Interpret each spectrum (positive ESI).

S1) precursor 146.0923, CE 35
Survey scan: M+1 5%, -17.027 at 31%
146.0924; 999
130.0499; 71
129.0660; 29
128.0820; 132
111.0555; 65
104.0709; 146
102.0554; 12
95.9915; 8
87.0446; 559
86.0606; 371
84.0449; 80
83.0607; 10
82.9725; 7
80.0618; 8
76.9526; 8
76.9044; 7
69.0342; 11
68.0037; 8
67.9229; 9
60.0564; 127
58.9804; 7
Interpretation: Neutral formula C5H11N3O2 ([M+H]+); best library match 4-guanidinobutanoic acid, SMILES NC(N)=NCCCC(=O)O. Belongs to Organic acids and derivatives / Carboxylic acids and derivatives. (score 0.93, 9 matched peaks). RT 574 s.
Peak formulas, by exact mass: 69.0342 C4H5O+ (CH7N3O lost); 83.0607 C4H7N2+ (CH5NO2 lost); 86.0606 C4H8NO+ (CH4N2O lost); 87.0446 C4H7O2+ (CH5N3 lost); 104.0709 C4H10NO2+ (CH2N2 lost); 111.0555 C5H7N2O+ (H2O + NH3 lost); 128.0820 C5H10N3O+ (H2O lost); 129.0660 C5H9N2O2+ (NH3 lost); 146.0924 precursor

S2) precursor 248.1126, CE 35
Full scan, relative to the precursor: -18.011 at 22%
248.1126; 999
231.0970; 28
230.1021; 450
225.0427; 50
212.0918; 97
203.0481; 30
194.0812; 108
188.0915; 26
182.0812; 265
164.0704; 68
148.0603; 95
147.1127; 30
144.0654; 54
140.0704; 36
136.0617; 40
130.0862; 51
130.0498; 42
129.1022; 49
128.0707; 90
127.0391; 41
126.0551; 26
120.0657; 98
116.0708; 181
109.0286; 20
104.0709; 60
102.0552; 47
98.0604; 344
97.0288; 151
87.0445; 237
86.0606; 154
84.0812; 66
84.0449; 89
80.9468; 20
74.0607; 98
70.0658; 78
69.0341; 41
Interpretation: Composition C10H18NO6+; not identified further. Likely class: Carboxylic acids and derivatives. RT 576 s.
Peak formulas, by exact mass: 69.0341 C4H5O+; 70.0658 C4H8N+; 74.0607 C3H8NO+; 84.0449 C4H6NO+; 84.0812 C5H10N+; 86.0606 C4H8NO+; 87.0445 C4H7O2+; 97.0288 C5H5O2+; 98.0604 C5H8NO+; 102.0552 C4H8NO2+; 104.0709 C4H10NO2+; 109.0286 C6H5O2+; 116.0708 C5H10NO2+; 120.0657 C4H10NO3+; 126.0551 C6H8NO2+; 127.0391 C6H7O3+; 128.0707 C6H10NO2+; 130.0498 C5H8NO3+; 130.0862 C6H12NO2+; 136.0617 C4H10NO4+; 140.0704 C7H10NO2+; 144.0654 C6H10NO3+; 148.0603 C5H10NO4+; 164.0704 C9H10NO2+ (CH8O4 lost); 182.0812 C9H12NO3+ (CH6O3 lost); 188.0915 C8H14NO4+ (C2H4O2 lost); 194.0812 C10H12NO3+ (3 H2O lost); 212.0918 C10H14NO4+ (2 H2O lost); 230.1021 C10H16NO5+ (H2O lost); 248.1126 precursor

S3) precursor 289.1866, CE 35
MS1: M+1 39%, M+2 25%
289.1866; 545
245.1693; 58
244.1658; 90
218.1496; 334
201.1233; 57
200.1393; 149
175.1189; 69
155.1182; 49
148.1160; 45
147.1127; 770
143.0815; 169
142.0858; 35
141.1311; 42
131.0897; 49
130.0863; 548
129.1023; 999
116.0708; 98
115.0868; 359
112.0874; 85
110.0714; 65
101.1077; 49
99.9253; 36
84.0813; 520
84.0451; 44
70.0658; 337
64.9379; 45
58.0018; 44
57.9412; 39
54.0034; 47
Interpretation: [M+H]+ of C12H24N4O4. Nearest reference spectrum None-K[3-NH2-AA], O=C(NC(C)C(=O)NCCCCC(N)C(=O)O)C(C)N; the fit is partial, so an isomer is as likely. Belongs to Carboxylic acids and derivatives. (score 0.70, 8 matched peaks). RT 576 s.
Peak formulas, by exact mass: 84.0813 C5H10N+; 115.0868 C5H11N2O+; 129.1023 C6H13N2O+; 130.0863 C6H12NO2+; 143.0815 C6H11N2O2+; 147.1127 C6H15N2O2+; 155.1182 C8H15N2O+; 218.1496 C9H20N3O3+ (C3H5NO lost); 289.1866 precursor

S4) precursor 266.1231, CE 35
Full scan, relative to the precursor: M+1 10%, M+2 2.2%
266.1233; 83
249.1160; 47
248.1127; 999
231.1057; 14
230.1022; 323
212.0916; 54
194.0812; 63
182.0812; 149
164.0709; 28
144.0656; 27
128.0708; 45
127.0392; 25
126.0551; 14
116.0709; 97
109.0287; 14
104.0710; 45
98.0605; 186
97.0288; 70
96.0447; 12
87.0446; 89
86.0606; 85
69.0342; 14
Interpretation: Level 3: related to the [M+H]+ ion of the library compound, O=CC(NCC(O)CO)C(O)C(O)C(O)CO, with +C (+12.0000 Da). (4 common, 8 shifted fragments) So [M+H]+ of C10H19NO7. Treat the relationship as a lead only. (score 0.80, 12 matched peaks). RT 581 s.
Peak formulas, by exact mass: 86.0606 C4H8NO+; 96.0447 C5H6NO+; 97.0288 C5H5O2+; 98.0605 C5H8NO+; 104.0710 C4H10NO2+; 109.0287 C6H5O2+; 116.0709 C5H10NO2+; 126.0551 C6H8NO2+; 127.0392 C6H7O3+; 128.0708 C6H10NO2+; 144.0656 C6H10NO3+; 164.0709 C9H10NO2+; 182.0812 C9H12NO3+ (CH8O4 lost); 194.0812 C10H12NO3+ (H8O4 lost); 212.0916 C10H14NO4+ (3 H2O lost); 230.1022 C10H16NO5+ (2 H2O lost); 248.1127 C10H18NO6+ (H2O lost); 266.1233 precursor

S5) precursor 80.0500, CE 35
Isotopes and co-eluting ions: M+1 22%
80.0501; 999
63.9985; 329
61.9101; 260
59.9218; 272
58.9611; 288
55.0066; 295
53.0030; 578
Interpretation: Unknown. RT 582 s.

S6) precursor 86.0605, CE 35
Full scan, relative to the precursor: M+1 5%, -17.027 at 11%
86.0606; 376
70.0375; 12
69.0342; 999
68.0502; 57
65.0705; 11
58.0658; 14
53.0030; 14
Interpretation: Composition C4H8NO+; not identified further. RT 587 s.
Peak formulas, by exact mass: 68.0502 C4H6N+ (H2O lost); 69.0342 C4H5O+ (NH3 lost); 86.0606 precursor

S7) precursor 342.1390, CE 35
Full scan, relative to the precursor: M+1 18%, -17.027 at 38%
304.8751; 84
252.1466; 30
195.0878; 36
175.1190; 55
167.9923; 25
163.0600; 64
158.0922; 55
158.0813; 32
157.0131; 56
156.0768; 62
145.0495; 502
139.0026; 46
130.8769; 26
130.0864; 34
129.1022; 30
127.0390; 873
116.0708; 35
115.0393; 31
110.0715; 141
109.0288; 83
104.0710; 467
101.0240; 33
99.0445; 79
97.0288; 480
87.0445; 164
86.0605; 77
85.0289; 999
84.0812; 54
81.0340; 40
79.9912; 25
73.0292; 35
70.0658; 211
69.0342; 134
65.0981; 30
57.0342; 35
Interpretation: Composition C12H24NO10+; not identified further. RT 587 s.
Peak formulas, by exact mass: 69.0342 C4H5O+; 81.0340 C5H5O+; 85.0289 C4H5O2+; 87.0445 C4H7O2+; 97.0288 C5H5O2+; 99.0445 C5H7O2+; 109.0288 C6H5O2+; 127.0390 C6H7O3+; 145.0495 C6H9O4+; 157.0131 C6H5O5+; 163.0600 C6H11O5+

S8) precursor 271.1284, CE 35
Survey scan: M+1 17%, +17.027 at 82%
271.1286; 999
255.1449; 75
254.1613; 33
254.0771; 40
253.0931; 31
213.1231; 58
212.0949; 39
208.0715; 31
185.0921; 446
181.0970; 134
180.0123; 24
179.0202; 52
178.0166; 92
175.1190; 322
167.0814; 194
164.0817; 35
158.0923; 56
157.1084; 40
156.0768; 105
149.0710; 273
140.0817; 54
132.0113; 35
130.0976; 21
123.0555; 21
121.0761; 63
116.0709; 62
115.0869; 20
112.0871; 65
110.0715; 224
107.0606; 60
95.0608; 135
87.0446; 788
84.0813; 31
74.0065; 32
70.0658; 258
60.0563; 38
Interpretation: Composition C12H19N2O5+; not identified further. This ion alone may not settle the call. RT 589 s.
Peak formulas, by exact mass: 70.0658 C4H8N+; 87.0446 C4H7O2+; 95.0608 C5H7N2+; 107.0606 C6H7N2+; 116.0709 C5H10NO2+; 121.0761 C7H9N2+; 149.0710 C8H9N2O+; 167.0814 C8H11N2O2+; 181.0970 C9H13N2O2+ (C3H6O3 lost); 185.0921 C8H13N2O3+ (C4H6O2 lost); 213.1231 C10H17N2O3+ (C2H2O2 lost); 271.1286 precursor

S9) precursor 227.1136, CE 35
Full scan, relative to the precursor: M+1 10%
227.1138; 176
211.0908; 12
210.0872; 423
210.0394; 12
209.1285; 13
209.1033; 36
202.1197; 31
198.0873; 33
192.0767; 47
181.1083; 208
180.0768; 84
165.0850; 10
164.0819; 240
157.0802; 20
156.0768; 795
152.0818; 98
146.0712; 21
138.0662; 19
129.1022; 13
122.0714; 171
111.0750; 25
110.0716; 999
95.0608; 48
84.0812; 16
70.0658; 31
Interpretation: Level 2: Carnosine | C9H14N4O3 | [M+H]+ | NCCC(=O)NC(Cc1cnc[nH]1)C(=O)O. (Organic acids and derivatives > Peptidomimetics). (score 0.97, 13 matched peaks). RT 590 s.
Peak formulas, by exact mass: 95.0608 C5H7N2+; 110.0716 C5H8N3+ histidine immonium; 122.0714 C6H8N3+; 138.0662 C6H8N3O+ (C3H7NO2 lost); 146.0712 C8H8N3+ (CH7NO3 lost); 152.0818 C7H10N3O+ (C2H5NO2 lost); 156.0768 C6H10N3O2+ (C3H5NO lost); 164.0819 C8H10N3O+ (CH5NO2 lost); 180.0768 C8H10N3O2+ (CH5NO lost); 181.1083 C8H13N4O+ (CH2O2 lost); 192.0767 C9H10N3O2+ (H2O + NH3 lost); 198.0873 C8H12N3O3+ (CH3N lost); 209.1033 C9H13N4O2+ (H2O lost); 210.0872 C9H12N3O3+ (NH3 lost); 227.1138 precursor

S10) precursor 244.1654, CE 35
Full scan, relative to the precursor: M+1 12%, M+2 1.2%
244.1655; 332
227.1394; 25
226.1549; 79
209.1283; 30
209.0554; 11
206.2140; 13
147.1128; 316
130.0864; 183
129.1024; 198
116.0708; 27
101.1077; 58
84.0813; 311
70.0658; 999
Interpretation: Composition C11H22N3O3+; not identified further. Likely class: Carboxylic acids and derivatives. RT 593 s.
Peak formulas, by exact mass: 70.0658 C4H8N+; 84.0813 C5H10N+; 101.1077 C5H13N2+; 129.1024 C6H13N2O+; 130.0864 C6H12NO2+; 147.1128 C6H15N2O2+ (C5H7NO lost); 226.1549 C11H20N3O2+ (H2O lost); 244.1655 precursor

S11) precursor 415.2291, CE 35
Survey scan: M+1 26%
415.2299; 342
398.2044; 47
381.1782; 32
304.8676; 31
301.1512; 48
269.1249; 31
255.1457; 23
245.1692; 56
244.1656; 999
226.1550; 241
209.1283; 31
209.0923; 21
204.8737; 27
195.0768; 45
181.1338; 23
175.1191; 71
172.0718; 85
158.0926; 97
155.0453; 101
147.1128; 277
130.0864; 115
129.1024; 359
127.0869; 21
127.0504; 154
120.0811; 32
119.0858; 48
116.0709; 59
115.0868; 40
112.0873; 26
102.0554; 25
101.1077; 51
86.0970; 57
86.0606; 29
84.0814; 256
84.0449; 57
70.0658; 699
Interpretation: Ion C17H31N6O6+, likely [M+H]+ of C17H30N6O6; structure open. Likely class: Polypeptides. RT 595 s.
Peak formulas, by exact mass: 70.0658 C4H8N+; 84.0449 C4H6NO+; 84.0814 C5H10N+; 86.0970 C5H12N+; 101.1077 C5H13N2+; 115.0868 C5H11N2O+; 116.0709 C5H10NO2+; 119.0858 C9H11+; 127.0504 C5H7N2O2+; 129.1024 C6H13N2O+; 130.0864 C6H12NO2+; 147.1128 C6H15N2O2+; 155.0453 C6H7N2O3+; 158.0926 C6H12N3O2+; 172.0718 C6H10N3O3+; 175.1191 C6H15N4O2+; 195.0768 C9H11N2O3+; 226.1550 C11H20N3O2+; 244.1656 C11H22N3O3+; 301.1512 C12H21N4O5+; 398.2044 C17H28N5O6+ (NH3 lost); 415.2299 precursor
Candidates for C17H30N6O6 [M+H]+, with the chance of each: NCCCCC(NC(=O)C1CCCN1C(=O)C(CC(N)=O)NC(=O)CN)C(=O)O (in silico): 0.11; not listed: 0.89

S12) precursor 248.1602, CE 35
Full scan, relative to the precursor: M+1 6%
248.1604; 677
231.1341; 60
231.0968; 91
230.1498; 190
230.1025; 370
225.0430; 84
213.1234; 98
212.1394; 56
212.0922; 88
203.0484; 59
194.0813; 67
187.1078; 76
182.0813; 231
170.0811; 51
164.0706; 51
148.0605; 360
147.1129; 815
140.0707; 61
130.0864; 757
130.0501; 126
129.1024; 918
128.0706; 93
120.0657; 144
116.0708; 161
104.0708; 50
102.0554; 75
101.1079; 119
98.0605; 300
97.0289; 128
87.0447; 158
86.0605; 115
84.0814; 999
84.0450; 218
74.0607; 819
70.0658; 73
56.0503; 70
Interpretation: Ion C10H22N3O4+, likely [M+H]+ of C10H21N3O4; structure open. Likely class: Carboxylic acids and derivatives. RT 596 s.
Peak formulas, by exact mass: 56.0503 C3H6N+; 70.0658 C4H8N+; 74.0607 C3H8NO+; 84.0450 C4H6NO+; 84.0814 C5H10N+; 86.0605 C4H8NO+; 87.0447 C4H7O2+; 97.0289 C5H5O2+; 98.0605 C5H8NO+; 101.1079 C5H13N2+; 102.0554 C4H8NO2+; 104.0708 C4H10NO2+; 116.0708 C5H10NO2+; 120.0657 C4H10NO3+; 128.0706 C6H10NO2+; 129.1024 C6H13N2O+; 130.0501 C5H8NO3+; 130.0864 C6H12NO2+; 140.0707 C7H10NO2+; 147.1129 C6H15N2O2+; 148.0605 C5H10NO4+; 170.0811 C8H12NO3+ (C2H10N2O lost); 187.1078 C8H15N2O3+ (C2H7NO lost); 212.1394 C10H18N3O2+ (2 H2O lost); 213.1234 C10H17N2O3+ (H2O + NH3 lost); 230.1498 C10H20N3O3+ (H2O lost); 231.1341 C10H19N2O4+ (NH3 lost); 248.1604 precursor
Candidates for C10H21N3O4 [M+H]+, with the chance of each: Thr-Lys, CC(O)C(N)C(=O)NC(CCCCN)C(=O)O: 0.11; Lysyl threonine, CC(O)C(NC(=O)C(N)CCCCN)C(=O)O: 0.04; not listed: 0.85

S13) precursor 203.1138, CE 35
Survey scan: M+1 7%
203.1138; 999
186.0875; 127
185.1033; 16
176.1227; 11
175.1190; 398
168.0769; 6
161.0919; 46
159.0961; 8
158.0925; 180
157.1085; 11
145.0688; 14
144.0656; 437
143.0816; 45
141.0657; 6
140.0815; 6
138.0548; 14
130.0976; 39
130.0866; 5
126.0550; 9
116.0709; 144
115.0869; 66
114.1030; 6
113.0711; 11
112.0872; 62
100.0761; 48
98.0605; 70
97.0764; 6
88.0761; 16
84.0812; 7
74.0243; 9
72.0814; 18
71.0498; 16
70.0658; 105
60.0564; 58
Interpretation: Level 3: related to the [M+H]+ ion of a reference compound, CCC(=O)NC(CCCN=C(N)N)C(=O)O, with -C2H4 (-28.0313 Da). (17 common, 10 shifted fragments) So [M+H]+ of C7H14N4O3. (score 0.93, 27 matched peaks). RT 597 s.
Peak formulas, by exact mass: 70.0658 C4H8N+; 71.0498 C4H7O+; 72.0814 C4H10N+; 74.0243 C2H4NO2+; 88.0761 C4H10NO+; 97.0764 C5H9N2+; 98.0605 C5H8NO+; 100.0761 C5H10NO+; 112.0872 C5H10N3+ (C2H5NO3 lost); 113.0711 C5H9N2O+ (C2H6N2O2 lost); 114.1030 C5H12N3+ (C2H3NO3 lost); 115.0869 C5H11N2O+ (C2H4N2O2 lost); 116.0709 C5H10NO2+ (C2H5N3O lost); 126.0550 C6H8NO2+ (CH7N3O lost); 130.0976 C5H12N3O+ (C2H3NO2 lost); 140.0815 C6H10N3O+ (CH5NO2 lost); 141.0657 C6H9N2O2+ (CH6N2O lost); 143.0816 C6H11N2O2+ (CH4N2O lost); 144.0656 C6H10NO3+ (CH5N3 lost); 157.1085 C6H13N4O+ (CH2O2 lost); 158.0925 C6H12N3O2+ (CH3NO lost); 161.0919 C6H13N2O3+ (CH2N2 lost); 168.0769 C7H10N3O2+ (H2O + NH3 lost); 175.1190 C6H15N4O2+ (CO lost); 185.1033 C7H13N4O2+ (H2O lost); 186.0875 C7H12N3O3+ (NH3 lost); 203.1138 precursor

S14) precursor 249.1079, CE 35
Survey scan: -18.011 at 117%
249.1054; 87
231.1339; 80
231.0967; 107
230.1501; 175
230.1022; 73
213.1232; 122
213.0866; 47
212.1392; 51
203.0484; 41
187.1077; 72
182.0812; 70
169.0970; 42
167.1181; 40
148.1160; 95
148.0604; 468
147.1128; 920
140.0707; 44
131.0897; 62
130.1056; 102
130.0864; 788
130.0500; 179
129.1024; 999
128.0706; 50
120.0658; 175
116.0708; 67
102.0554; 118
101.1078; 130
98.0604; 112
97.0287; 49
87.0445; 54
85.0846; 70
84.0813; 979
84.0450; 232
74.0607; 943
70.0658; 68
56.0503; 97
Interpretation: Ion C9H17N2O6+, likely [M+H]+ of C9H16N2O6; structure open. Likely class: Carboxylic acids and derivatives. RT 598 s.
Peak formulas, by exact mass: 56.0503 C3H6N+; 70.0658 C4H8N+; 74.0607 C3H8NO+; 84.0450 C4H6NO+; 84.0813 C5H10N+; 87.0445 C4H7O2+; 97.0287 C5H5O2+; 98.0604 C5H8NO+; 101.1078 C5H13N2+; 102.0554 C4H8NO2+; 116.0708 C5H10NO2+; 120.0658 C4H10NO3+; 128.0706 C6H10NO2+; 129.1024 C6H13N2O+; 130.0500 C5H8NO3+; 130.0864 C6H12NO2+; 140.0707 C7H10NO2+; 147.1128 C6H15N2O2+; 148.0604 C5H10NO4+; 169.0970 C8H13N2O2+ (CH4O4 lost); 187.1077 C8H15N2O3+ (CH2O3 lost); 213.0866 C9H13N2O4+ (2 H2O lost)
Candidates for C9H16N2O6 [M+H]+, with the chance of each: Thr-Glu, CC(O)C(N)C(=O)NC(CCC(=O)O)C(=O)O: 0.12; gamma-glutamylthreonine, CC(O)C(NC(=O)CCC(N)C(=O)O)C(=O)O: 0.03; not listed: 0.85

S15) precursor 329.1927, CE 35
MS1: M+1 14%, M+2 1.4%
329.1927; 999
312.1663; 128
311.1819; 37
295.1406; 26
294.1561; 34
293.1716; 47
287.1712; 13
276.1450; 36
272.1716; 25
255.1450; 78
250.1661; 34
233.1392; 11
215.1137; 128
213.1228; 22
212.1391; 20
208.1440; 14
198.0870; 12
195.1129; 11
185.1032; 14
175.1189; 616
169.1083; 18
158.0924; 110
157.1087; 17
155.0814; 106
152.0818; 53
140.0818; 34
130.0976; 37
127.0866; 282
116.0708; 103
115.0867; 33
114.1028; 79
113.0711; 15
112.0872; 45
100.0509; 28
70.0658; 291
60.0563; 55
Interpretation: Composition C13H25N6O4+; not identified further. Likely class: Polypeptides. RT 601 s.
Peak formulas, by exact mass: 70.0658 C4H8N+; 100.0509 C3H6N3O+; 112.0872 C5H10N3+; 114.1028 C5H12N3+; 115.0867 C5H11N2O+; 116.0708 C5H10NO2+; 127.0866 C6H11N2O+; 130.0976 C5H12N3O+; 140.0818 C6H10N3O+; 152.0818 C7H10N3O+; 155.0814 C7H11N2O2+; 158.0924 C6H12N3O2+; 175.1189 C6H15N4O2+; 215.1137 C8H15N4O3+; 250.1661 C12H20N5O+ (CH5NO3 lost); 255.1450 C11H19N4O3+ (C2H6N2O lost); 272.1716 C11H22N5O3+ (C2H3NO lost); 294.1561 C13H20N5O3+ (H2O + NH3 lost); 312.1663 C13H22N5O4+ (NH3 lost); 329.1927 precursor

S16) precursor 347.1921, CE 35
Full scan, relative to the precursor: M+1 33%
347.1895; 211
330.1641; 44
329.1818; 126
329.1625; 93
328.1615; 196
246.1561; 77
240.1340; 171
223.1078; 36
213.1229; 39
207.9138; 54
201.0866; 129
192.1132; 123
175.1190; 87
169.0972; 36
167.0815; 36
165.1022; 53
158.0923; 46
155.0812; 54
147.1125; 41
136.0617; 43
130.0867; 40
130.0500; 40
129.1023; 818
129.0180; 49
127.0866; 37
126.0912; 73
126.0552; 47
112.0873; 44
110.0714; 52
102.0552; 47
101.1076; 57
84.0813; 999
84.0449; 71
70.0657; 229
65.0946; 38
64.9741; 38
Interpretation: Ion C14H27N4O6+, likely [M+H]+ of C14H26N4O6; structure open. RT 602 s.
Peak formulas, by exact mass: 70.0657 C4H8N+; 84.0449 C4H6NO+; 84.0813 C5H10N+; 101.1076 C5H13N2+; 102.0552 C4H8NO2+; 110.0714 C5H8N3+; 112.0873 C5H10N3+; 126.0552 C6H8NO2+; 126.0912 C7H12NO+; 129.0180 C5H5O4+; 129.1023 C6H13N2O+; 130.0867 C6H12NO2+; 136.0617 C4H10NO4+; 147.1125 C6H15N2O2+; 155.0812 C7H11N2O2+; 158.0923 C6H12N3O2+; 165.1022 C9H13N2O+; 175.1190 C6H15N4O2+; 201.0866 C8H13N2O4+; 240.1340 C11H18N3O3+; 329.1818 C14H25N4O5+ (H2O lost); 347.1895 precursor

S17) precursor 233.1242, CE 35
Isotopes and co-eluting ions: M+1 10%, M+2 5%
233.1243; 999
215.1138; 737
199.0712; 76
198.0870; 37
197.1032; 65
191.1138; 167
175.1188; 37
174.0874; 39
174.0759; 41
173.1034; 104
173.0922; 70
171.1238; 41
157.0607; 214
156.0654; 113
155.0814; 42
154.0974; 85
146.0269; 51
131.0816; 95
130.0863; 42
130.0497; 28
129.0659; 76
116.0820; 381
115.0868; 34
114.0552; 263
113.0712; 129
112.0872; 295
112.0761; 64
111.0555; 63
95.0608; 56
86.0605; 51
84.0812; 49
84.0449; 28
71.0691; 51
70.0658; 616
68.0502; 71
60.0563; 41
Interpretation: Ion C8H17N4O4+, likely [M+H]+ of C8H16N4O4; structure open. Likely class: Carboxylic acids and derivatives. RT 602 s.
Peak formulas, by exact mass: 68.0502 C4H6N+; 70.0658 C4H8N+; 84.0812 C5H10N+; 86.0605 C4H8NO+; 95.0608 C5H7N2+; 111.0555 C5H7N2O+; 112.0761 C6H10NO+; 112.0872 C5H10N3+; 113.0712 C5H9N2O+; 114.0552 C5H8NO2+; 115.0868 C5H11N2O+; 116.0820 C4H10N3O+; 129.0659 C5H9N2O2+; 130.0863 C6H12NO2+; 131.0816 C5H11N2O2+; 154.0974 C7H12N3O+ (CH5NO3 lost); 155.0814 C7H11N2O2+ (CH6N2O2 lost); 156.0654 C7H10NO3+ (CH7N3O lost); 157.0607 C6H9N2O3+ (C2H8N2O lost); 171.1238 C7H15N4O+ (CH2O3 lost); 173.0922 C7H13N2O3+ (CH4N2O lost); 173.1034 C6H13N4O2+ (C2H4O2 lost); 174.0759 C7H12NO4+ (CH5N3 lost); 174.0874 C6H12N3O3+ (C2H5NO lost); 175.1188 C6H15N4O2+ (C2H2O2 lost); 191.1138 C6H15N4O3+ (C2H2O lost); 197.1032 C8H13N4O2+ (2 H2O lost); 198.0870 C8H12N3O3+ (H2O + NH3 lost); 215.1138 C8H15N4O3+ (H2O lost); 233.1243 precursor

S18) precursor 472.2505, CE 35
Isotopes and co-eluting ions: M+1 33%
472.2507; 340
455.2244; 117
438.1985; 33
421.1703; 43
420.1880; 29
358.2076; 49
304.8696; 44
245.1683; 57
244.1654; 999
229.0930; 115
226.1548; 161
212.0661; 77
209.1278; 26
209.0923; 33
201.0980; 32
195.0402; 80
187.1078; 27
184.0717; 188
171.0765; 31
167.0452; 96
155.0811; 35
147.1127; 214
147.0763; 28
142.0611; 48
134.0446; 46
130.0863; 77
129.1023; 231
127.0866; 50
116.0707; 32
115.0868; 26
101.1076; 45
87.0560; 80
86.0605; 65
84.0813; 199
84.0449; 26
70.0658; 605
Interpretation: Ion C19H34N7O7+, likely [M+H]+ of C19H33N7O7; structure open. Likely class: Polypeptides. RT 605 s.
Peak formulas, by exact mass: 70.0658 C4H8N+; 84.0813 C5H10N+; 86.0605 C4H8NO+; 87.0560 C3H7N2O+; 101.1076 C5H13N2+; 127.0866 C6H11N2O+; 129.1023 C6H13N2O+; 130.0863 C6H12NO2+; 134.0446 C4H8NO4+; 142.0611 C5H8N3O2+; 147.1127 C6H15N2O2+; 167.0452 C7H7N2O3+; 184.0717 C7H10N3O3+; 195.0402 C8H7N2O4+; 226.1548 C11H20N3O2+; 229.0930 C8H13N4O4+; 244.1654 C11H22N3O3+; 455.2244 C19H31N6O7+ (NH3 lost); 472.2507 precursor
Candidates for C19H33N7O7 [M+H]+, with the chance of each: NCCCCC(NC(=O)C1CCCN1C(=O)C(CC(N)=O)NC(=O)C(N)CC(N)=O)C(=O)O (in silico): 0.19; not listed: 0.81

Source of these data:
Organism or sample type: Bacteroides thetaiotaomicron
Mass spectrometer: Thermo Q-Exactive HF
Study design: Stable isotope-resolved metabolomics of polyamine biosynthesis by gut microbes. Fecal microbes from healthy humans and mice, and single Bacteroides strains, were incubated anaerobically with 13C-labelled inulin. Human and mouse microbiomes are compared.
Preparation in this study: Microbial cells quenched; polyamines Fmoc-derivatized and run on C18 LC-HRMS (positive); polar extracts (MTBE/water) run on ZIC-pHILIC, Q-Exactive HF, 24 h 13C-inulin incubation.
Strain: ATCC 29148
Material: microbial cells
Time: 24 h
Treatment: 13C-labelled inulin tracer
Method: HILIC-HRMS
Project: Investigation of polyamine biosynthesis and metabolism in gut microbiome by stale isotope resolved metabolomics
